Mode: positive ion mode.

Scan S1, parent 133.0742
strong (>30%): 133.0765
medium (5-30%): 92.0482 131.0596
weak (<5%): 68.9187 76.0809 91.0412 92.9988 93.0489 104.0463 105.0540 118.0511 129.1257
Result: Ion formula C8H9N2+; adduct and structure open. RT = 0.7 min.
Peak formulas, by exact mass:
  92.0482 C6H6N+
  133.0765 C8H9N2+ precursor

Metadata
MS platform: impact
Sample: material: sea surface water; method: injection 20 uL; extract: C18 solid-phase filter
Study: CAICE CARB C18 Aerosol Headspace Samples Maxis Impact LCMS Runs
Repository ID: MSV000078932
